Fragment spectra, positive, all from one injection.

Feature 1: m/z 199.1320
181.122 <997> "C11H17O2+ loss of H2O"
163.111 <341> "C11H15O+ loss of 2 H2O"
145.101 <150> "C11H13+ loss of 3 H2O"
135.117 <234> "C10H15+ loss of CH2O2 + H2O"
125.059 <515> "C7H9O2+ loss of C4H10O"
112.047 <84>
111.044 <1000> "C6H7O2+ loss of C5H12O"
97.064 <148> "C6H9O+ loss of C5H10O2"
83.049 <79> "C5H7O+ loss of C6H12O2"
79.054 <51> "C6H7+ loss of C5H12O3"
Best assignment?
The ion is C11H19O3+. tR 8.8 min.

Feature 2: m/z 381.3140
381.315 <215> "precursor"
363.304 <1000> "C27H39+ loss of H2O"
250.172 <167> "C19H22+•"
235.147 <127>
223.148 <202> "C17H19+ loss of C10H22O"
211.148 <139> "C16H19+ loss of C11H22O"
209.132 <283> "C16H17+ loss of C11H24O"
197.133 <125> "C15H17+ loss of C12H24O"
195.117 <254> "C15H15+ loss of C12H26O"
183.117 <154> "C14H15+ loss of C13H26O"
181.100 <77> "C14H13+"
175.111 <88> "C12H15O+"
171.117 <97>
159.116 <98> "C12H15+"
157.101 <492> "C12H13+"
142.078 <57>
95.085 <94> "C7H11+"
81.069 <52> "C6H9+"
Annotation?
The ion is C27H41O+. tR 15.5 min.

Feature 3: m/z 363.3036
363.304 <1000> "precursor"
250.171 <133> "C19H22+•"
223.148 <131> "C17H19+ loss of C10H20"
209.132 <167> "C16H17+ loss of C11H22"
197.133 <72>
195.117 <199> "C15H15+ loss of C12H24"
183.116 <92> "C14H15+ loss of C13H24"
157.101 <163> "C12H13+"
94.064 <34>
Identity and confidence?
The ion is C27H39+. Co-elutes with scan 2, which gives this ion as a fragment: possibly formed in the source. tR 15.6 min.

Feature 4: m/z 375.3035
375.303 <1000> "precursor"
249.164 <235> "C19H21+ loss of C9H18"
235.147 <211> "C18H19+ loss of C10H20"
225.163 <19> "C17H21+ loss of C11H18"
223.147 <84> "C17H19+ loss of C11H20"
211.148 <45> "C16H19+ loss of C12H20"
209.132 <121> "C16H17+ loss of C12H22"
197.132 <57> "C15H17+ loss of C13H22"
195.116 <82> "C15H15+ loss of C13H24"
183.117 <47> "C14H15+ loss of C14H24"
181.100 <34> "C14H13+ loss of C14H26"
157.100 <119> "C12H13+"
109.101 <27> "C8H13+"
95.085 <35> "C7H11+"
83.085 <54> "C6H11+"
69.069 <73> "C5H9+"
What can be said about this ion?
The ion is C28H39+. tR 15.6 min.

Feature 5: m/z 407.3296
407.330 <180> "precursor"
389.319 <1000> "C29H41+ loss of H2O"
250.171 <180> "C19H22+•"
235.148 <104> "C18H19+ loss of C11H24O"
223.147 <158> "C17H19+ loss of C12H24O"
221.132 <76> "C17H17+ loss of C12H26O"
211.147 <80> "C16H19+ loss of C13H24O"
209.132 <170> "C16H17+ loss of C13H26O"
197.132 <95> "C15H17+"
195.116 <166> "C15H15+"
183.116 <87> "C14H15+"
181.101 <54> "C14H13+"
175.111 <67> "C12H15O+"
169.100 <45> "C13H13+"
157.101 <210> "C12H13+"
109.100 <62> "C8H13+"
95.085 <71> "C7H11+"
83.085 <50> "C6H11+"
Identity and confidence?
Tentative composition C29H43O+. tR 15.9 min.

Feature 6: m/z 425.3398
407.330 <633> "C29H43O+ loss of H2O"
389.320 <249> "C29H41+ loss of 2 H2O"
199.148 <168> "C15H19+"
183.116 <168> "C14H15+"
171.117 <161> "C13H15+"
159.116 <214> "C12H15+"
157.100 <291> "C12H13+"
147.116 <183> "C11H15+"
145.101 <264> "C11H13+"
137.132 <157> "C10H17+"
131.085 <187> "C10H11+"
119.085 <161> "C9H11+"
109.101 <201> "C8H13+"
107.085 <180> "C8H11+"
105.069 <220> "C8H9+"
95.085 <324> "C7H11+"
85.028 <1000> "C4H5O2+"
81.069 <172> "C6H9+"
Best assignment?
The ion is C29H45O2+. Class: Steroids and steroid derivatives. tR 15.9 min.

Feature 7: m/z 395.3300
377.320 <1000> "C28H41+ loss of H2O"
362.316 <193>
291.279 <83>
250.171 <252> "C19H22+•"
237.163 <67> "C18H21+ loss of C10H22O"
235.148 <111>
223.148 <180> "C17H19+ loss of C11H24O"
211.148 <125> "C16H19+ loss of C12H24O"
209.132 <242> "C16H17+ loss of C12H26O"
197.132 <120> "C15H17+ loss of C13H26O"
195.116 <242> "C15H15+"
183.116 <129> "C14H15+"
181.100 <65> "C14H13+"
173.096 <107> "C12H13O+"
157.101 <328> "C12H13+"
114.066 <66>
95.085 <91> "C7H11+"
81.069 <67> "C6H9+"
Best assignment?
The ion is C28H43O+. tR 16.2 min.

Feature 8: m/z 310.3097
310.310 <1000> "precursor"
135.117 <53>
97.101 <109> "C7H13+"
83.085 <151> "C6H11+"
69.069 <55> "C5H9+"
What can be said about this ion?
The ion is C20H40NO+. tR 17.5 min.

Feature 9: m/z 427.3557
427.356 <1000> "precursor"
425.341 <479>
409.344 <191> "C29H45O+ loss of H2O"
191.106 <566> "C12H15O2+"
175.111 <196> "C12H15O+"
173.096 <897> "C12H13O+"
147.116 <164> "C11H15+"
145.101 <232> "C11H13+"
135.116 <165> "C10H15+"
133.101 <173> "C10H13+"
121.101 <227> "C9H13+"
119.085 <151> "C9H11+"
109.100 <255> "C8H13+"
107.085 <237> "C8H11+"
105.069 <192> "C8H9+"
95.085 <313> "C7H11+"
93.069 <168> "C7H9+"
81.069 <242> "C6H9+"
What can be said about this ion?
The ion is C29H47O2+. tR 17.6 min.
Possible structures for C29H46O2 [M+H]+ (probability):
CCC(CCC(C)C1CCC2C3=C(CCC21C)C1(C)CCC(O)CC1=CC3=O)C(C)C: 11%
CCC(CCC(C)C1CCC2C3=CC(=O)C4(O)CC=CCC4(C)C3CCC21C)C(C)C: 6%
Stigmast-4-ene-3,6-dione, CCC(CCC(C)C1CCC2C3CC(=O)C4=CC(=O)CCC4(C)C3CCC12C)C(C)C: 6%
other: 77%

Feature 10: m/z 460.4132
460.413 <334> "precursor"
442.403 <95> "C30H52NO+ loss of H2O"
174.185 <212> "C10H24NO+"
156.174 <1000> "C10H22N+"
119.085 <29>
105.069 <37>
91.054 <65> "C7H7+"
Annotation?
Tentative composition C30H54NO2+. tR 18.2 min.

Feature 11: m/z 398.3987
398.397 <342> "precursor"
380.387 <133> "C25H50NO+ loss of H2O"
228.231 <171> "C14H30NO+ loss of C11H22O"
211.147 <37>
188.200 <140> "C11H26NO+"
170.190 <1000> "C11H24N+"
156.174 <142> "C10H22N+"
130.085 <35>
97.100 <60> "C7H13+"
83.085 <74> "C6H11+"
69.069 <37>
What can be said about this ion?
Likely formula C25H51NO2 ([M+H]+, ion C25H52NO2+). tR 18.3 min.

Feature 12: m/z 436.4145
436.414 <761> "precursor"
418.403 <202> "C28H52NO+ loss of H2O"
344.283 <45>
202.217 <106> "C12H28NO+"
184.206 <790> "C12H26N+"
174.185 <159> "C10H24NO+"
156.174 <1000> "C10H22N+"
109.101 <22>
97.101 <73> "C7H13+"
83.085 <72> "C6H11+"
69.069 <21>
What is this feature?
The ion is C28H54NO2+. tR 18.4 min.

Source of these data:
Source: Orbicella faveolata
Acquired on: impact II
Preparation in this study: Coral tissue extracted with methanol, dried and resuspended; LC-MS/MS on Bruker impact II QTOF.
Treatment: epoxy
Material: coral tissue extract
Health: healthy (SCTLD absent)
Time: Fall
Setting: ECA
Data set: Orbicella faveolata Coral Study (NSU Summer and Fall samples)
